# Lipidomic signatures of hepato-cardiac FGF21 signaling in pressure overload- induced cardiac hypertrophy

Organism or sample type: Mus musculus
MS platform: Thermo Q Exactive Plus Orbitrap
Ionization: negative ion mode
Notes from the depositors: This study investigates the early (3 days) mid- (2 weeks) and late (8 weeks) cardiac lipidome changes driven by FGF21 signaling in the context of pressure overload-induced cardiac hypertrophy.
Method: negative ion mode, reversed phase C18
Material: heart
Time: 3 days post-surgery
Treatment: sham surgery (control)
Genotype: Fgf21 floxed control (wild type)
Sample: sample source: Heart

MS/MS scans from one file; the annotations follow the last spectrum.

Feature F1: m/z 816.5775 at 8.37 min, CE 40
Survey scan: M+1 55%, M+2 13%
mz[78.9575] = 246
mz[134.0630] = 33
mz[148.1246] = 43
mz[168.0419] = 52
mz[255.2323] = 67 <C16H31O2->
mz[267.2326] = 234 <C17H31O2->
mz[269.2486] = 478 <C17H33O2->
mz[279.2327] = 917 <C18H31O2->
mz[281.2489] = 651 <C18H33O2->
mz[293.2496] = 119
mz[349.3307] = 42
mz[445.8420] = 38
mz[494.3252] = 53 <C24H49NO7P->
mz[756.5581] = 999
Feature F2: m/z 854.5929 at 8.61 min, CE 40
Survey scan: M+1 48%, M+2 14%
mz[65.0308] = 53
mz[78.9574] = 198
mz[115.0884] = 58
mz[168.0426] = 66 <C4H11NO4P->
mz[178.1777] = 54
mz[255.2328] = 745 <C16H31O2->
mz[331.2650] = 999 <C22H35O2->
mz[480.3052] = 70
mz[627.9744] = 73
mz[794.5711] = 925 <C45H81NO8P->
Feature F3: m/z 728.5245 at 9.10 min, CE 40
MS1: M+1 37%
mz[78.9574] = 92
mz[128.0620] = 38
mz[268.8203] = 38
mz[269.2484] = 316 <C17H33O2->
mz[279.2325] = 999 <C18H31O2->
mz[466.2925] = 57 <C22H45NO7P->
mz[531.2225] = 50
mz[728.5300] = 166 <precursor>
Feature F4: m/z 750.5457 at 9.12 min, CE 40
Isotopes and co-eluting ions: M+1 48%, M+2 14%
mz[78.9575] = 286
mz[140.0107] = 54
mz[255.2340] = 27
mz[285.2576] = 43 <C21H33->
mz[291.1459] = 22
mz[303.2301] = 21
mz[329.2491] = 999 <C22H33O2->
mz[330.2538] = 21
mz[420.2880] = 51 <C21H43NO5P->
mz[438.3001] = 152 <C21H45NO6P->
mz[690.5479] = 26
mz[750.5453] = 381 <precursor>
Feature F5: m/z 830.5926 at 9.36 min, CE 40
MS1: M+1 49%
mz[78.9575] = 88
mz[168.0421] = 33
mz[255.2333] = 28
mz[279.2328] = 33
mz[281.2486] = 999 <C18H33O2->
mz[307.2634] = 66 <C20H35O2->
mz[506.3257] = 37
mz[770.5732] = 492
Feature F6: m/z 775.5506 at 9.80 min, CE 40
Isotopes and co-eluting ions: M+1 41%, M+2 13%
mz[78.9576] = 309
mz[152.9948] = 178 <C3H6O5P->
mz[160.8124] = 37
mz[255.2345] = 92
mz[281.2485] = 999 <C18H33O2->
mz[283.2641] = 362 <C18H35O2->
mz[309.2795] = 270 <C20H37O2->
mz[365.0643] = 42
mz[452.8576] = 39
mz[502.9207] = 43
mz[698.0152] = 44
mz[775.5510] = 878 <precursor>
Feature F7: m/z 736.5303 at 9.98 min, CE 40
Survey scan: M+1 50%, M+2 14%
mz[78.9575] = 219
mz[87.9797] = 38
mz[140.0096] = 43
mz[259.2451] = 57
mz[303.2325] = 999 <C20H31O2->
mz[391.8522] = 39
mz[450.2999] = 128 <C22H45NO6P->
mz[533.2926] = 41
mz[562.7445] = 51
mz[736.5317] = 246 <precursor>
Feature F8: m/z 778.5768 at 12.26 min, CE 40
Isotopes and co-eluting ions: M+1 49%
mz[59.0123] = 28
mz[78.9576] = 198
mz[140.0103] = 58
mz[255.2337] = 45 <C16H31O2->
mz[285.2574] = 25
mz[329.2490] = 999 <C22H33O2->
mz[405.2764] = 26
mz[448.3185] = 54 <C23H47NO5P->
mz[466.3318] = 161
mz[691.8000] = 23
mz[778.5773] = 528 <precursor>
Feature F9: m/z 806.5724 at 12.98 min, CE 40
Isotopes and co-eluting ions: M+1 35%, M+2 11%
mz[78.9575] = 999
mz[140.0103] = 63
mz[168.0423] = 196 <C4H11NO4P->
mz[255.2334] = 339 <C16H31O2->
mz[283.2639] = 180 <C18H35O2->
mz[285.2582] = 96 <C21H33->
mz[297.2798] = 340 <C19H37O2->
mz[329.2487] = 554 <C22H33O2->
mz[343.2666] = 78
mz[494.3287] = 54
mz[501.6981] = 43
mz[746.6348] = 490
mz[806.5692] = 248 <precursor>
Feature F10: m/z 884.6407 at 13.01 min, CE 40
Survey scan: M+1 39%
mz[78.9575] = 337
mz[168.0428] = 80 <C4H11NO4P->
mz[196.0350] = 69
mz[279.2328] = 931 <C18H31O2->
mz[307.2635] = 136 <C20H35O2->
mz[309.2817] = 75
mz[337.3123] = 999
mz[456.1414] = 83
mz[661.8309] = 80
mz[824.6221] = 911
Feature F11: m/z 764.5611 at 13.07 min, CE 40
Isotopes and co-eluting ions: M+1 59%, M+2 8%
mz[65.0485] = 42
mz[78.9576] = 270
mz[80.0518] = 44
mz[140.0107] = 48
mz[186.8077] = 38
mz[196.0382] = 47 <C5H11NO5P->
mz[303.2334] = 999 <C20H31O2->
mz[394.9831] = 42
mz[478.3308] = 73 <C24H49NO6P->
mz[645.9346] = 47
mz[764.5598] = 235 <precursor>
Feature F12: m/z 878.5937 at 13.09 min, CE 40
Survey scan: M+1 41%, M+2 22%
mz[78.9574] = 379
mz[123.0456] = 146 <C7H7O2->
mz[163.0940] = 149
mz[168.0423] = 211 <C4H11NO4P->
mz[283.2661] = 871
mz[327.2338] = 880 <C22H31O2->
mz[414.0449] = 188
mz[818.5701] = 999 <C47H81NO8P->
Feature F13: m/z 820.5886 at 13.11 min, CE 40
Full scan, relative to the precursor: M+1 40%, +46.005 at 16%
mz[78.9575] = 999
mz[80.9617] = 82
mz[140.0108] = 71 <C2H7NO4P->
mz[168.0427] = 142 <C4H11NO4P->
mz[169.0460] = 59
mz[255.2336] = 64 <C16H31O2->
mz[259.2435] = 60 <C19H31->
mz[269.2507] = 53
mz[303.2330] = 705 <C20H31O2->
mz[329.2488] = 92 <C22H33O2->
mz[337.3122] = 382
mz[759.6258] = 73
mz[760.6354] = 631
mz[820.5900] = 276 <precursor>
Feature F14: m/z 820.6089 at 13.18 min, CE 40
mz[78.9575] = 942
mz[80.9618] = 69
mz[168.0422] = 200 <C4H11NO4P->
mz[255.2332] = 999 <C16H31O2->
mz[269.2488] = 125 <C17H33O2->
mz[283.2652] = 132
mz[297.2790] = 451 <C19H37O2->
mz[303.2326] = 65 <C20H31O2->
mz[311.2957] = 243 <C20H39O2->
mz[329.2487] = 359 <C22H33O2->
mz[337.3159] = 54
mz[758.6249] = 54
mz[759.6299] = 44
mz[760.5972] = 942
Feature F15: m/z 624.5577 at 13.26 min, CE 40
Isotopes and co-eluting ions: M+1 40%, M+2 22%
mz[119.8603] = 77
mz[217.0269] = 86
mz[236.8931] = 98
mz[322.3114] = 284 <C21H40NO->
mz[336.3256] = 81
mz[578.5531] = 999 <C37H72NO3->
mz[593.1758] = 89
Feature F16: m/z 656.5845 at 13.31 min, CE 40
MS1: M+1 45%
mz[81.0329] = 24
mz[225.2225] = 31
mz[255.2331] = 52 <C16H31O2->
mz[293.2857] = 37
mz[310.3102] = 60
mz[311.2953] = 162 <C20H39O2->
mz[324.3263] = 29
mz[336.3273] = 82 <C22H42NO->
mz[352.3233] = 97
mz[354.3398] = 178
mz[366.3402] = 22
mz[437.3680] = 32
mz[610.5792] = 999 <C38H76NO4->
Feature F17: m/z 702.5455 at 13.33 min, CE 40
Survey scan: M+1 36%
mz[78.9575] = 123
mz[140.0105] = 22
mz[196.0369] = 27
mz[255.2333] = 999 <C16H31O2->
mz[283.2645] = 120 <C18H35O2->
mz[464.3159] = 52 <C23H47NO6P->
mz[702.5460] = 239 <precursor>
Feature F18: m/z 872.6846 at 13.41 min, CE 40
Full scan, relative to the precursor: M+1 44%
mz[71.0122] = 277
mz[78.9573] = 341
mz[89.0227] = 480
mz[101.0228] = 213
mz[119.0334] = 349
mz[179.0544] = 254
mz[279.2332] = 999 <C18H31O2->
mz[297.2820] = 230
mz[307.2647] = 579 <C20H35O2->
mz[325.3108] = 516 <C21H41O2->
mz[420.3876] = 243
mz[664.6273] = 227
mz[812.6241] = 959 <C46H86NO10->
mz[826.6763] = 643 <C48H92NO9->
Feature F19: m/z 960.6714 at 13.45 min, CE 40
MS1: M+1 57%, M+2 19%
mz[78.9574] = 999
mz[115.9193] = 293
mz[254.7867] = 155
mz[283.2418] = 129
mz[288.9886] = 128
mz[308.1758] = 116
mz[327.2326] = 567 <C22H31O2->
mz[365.3442] = 536
mz[483.2443] = 119
mz[610.4515] = 130
mz[611.8148] = 146
mz[616.3431] = 269
mz[868.0612] = 138
mz[900.6516] = 746
Feature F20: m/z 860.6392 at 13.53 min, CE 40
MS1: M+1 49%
mz[78.9575] = 174
mz[168.0422] = 44 <C4H11NO4P->
mz[255.2334] = 52 <C16H31O2->
mz[281.2487] = 29
mz[283.2642] = 375 <C18H35O2->
mz[309.2799] = 999 <C20H37O2->
mz[337.3123] = 37
mz[508.3409] = 34
mz[800.6194] = 627 <C45H87NO8P->

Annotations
F1 (816.5775): PC 35:2, C43H82NO8P, [M+HCOO]-; phosphatidylcholine by its class-specific fragments.
F2 (854.5929): [M+HCOO]- of PC 16:0_22:4, C46H84NO8P (rule-based lipid annotation). Chain lengths come from the fragments; sn-positions and double-bond positions are open.
F3 (728.5245): Likely formula C40H76NO8P ([M-H]-, ion C40H75NO8P-).
F4 (750.5457): Lipid PE O-38:5 (C43H78NO7P, [M-H]-); chains and positions are not fixed.
F5 (830.5926): Fragments are those of a phosphatidylcholine. Mass fits PC 18:1_18:1, C44H84NO8P, as [M+HCOO]-.
F6 (775.5506): Fragments are those of a phosphatidylglycerol (or its isomer BMP). Mass fits PG 18:0_18:1, C42H81O10P, as [M-H]-.
F7 (736.5303): Likely formula C42H76NO7P ([M-H]-, ion C42H75NO7P-).
F8 (778.5768): Likely formula C45H82NO7P ([M-H]-, ion C45H81NO7P-).
F9 (806.5724): Level 3: PE 19:0_22:5 | C46H82NO8P | [M-H]-.
F10 (884.6407): Level 3: PC 18:2_22:1 | C48H90NO8P | [M+HCOO]-.
F11 (764.5611): Likely formula C44H80NO7P ([M-H]-, ion C44H79NO7P-).
F12 (878.5937): Likely formula C48H84NO8P ([M+HCOO]-, ion C49H85NO10P-).
F13 (820.5886): Head-group and chain ions give phosphatidylethanolamine: PE 20:4_22:1, C47H84NO8P, [M-H]-.
F14 (820.6089): Likely formula C43H86NO8P ([M+HCOO]-, ion C44H87NO10P-).
F15 (624.5577): Ion formula C38H74NO5-; adduct and structure open.
F16 (656.5845): Ion formula C39H78NO6-; adduct and structure open.
F17 (702.5455): Ion formula C39H77NO7P-; adduct and structure open. Confidence 0.99.
F18 (872.6846): Ion formula C49H94NO11-; adduct and structure open. Confidence 0.96.
F19 (960.6714): [M+HCOO]- of PC 22:6_24:1, C54H94NO8P (rule-based lipid annotation).
F20 (860.6392): Fragments are those of a phosphatidylcholine. Mass fits PC 18:0_20:1, C46H90NO8P, as [M+HCOO]-.
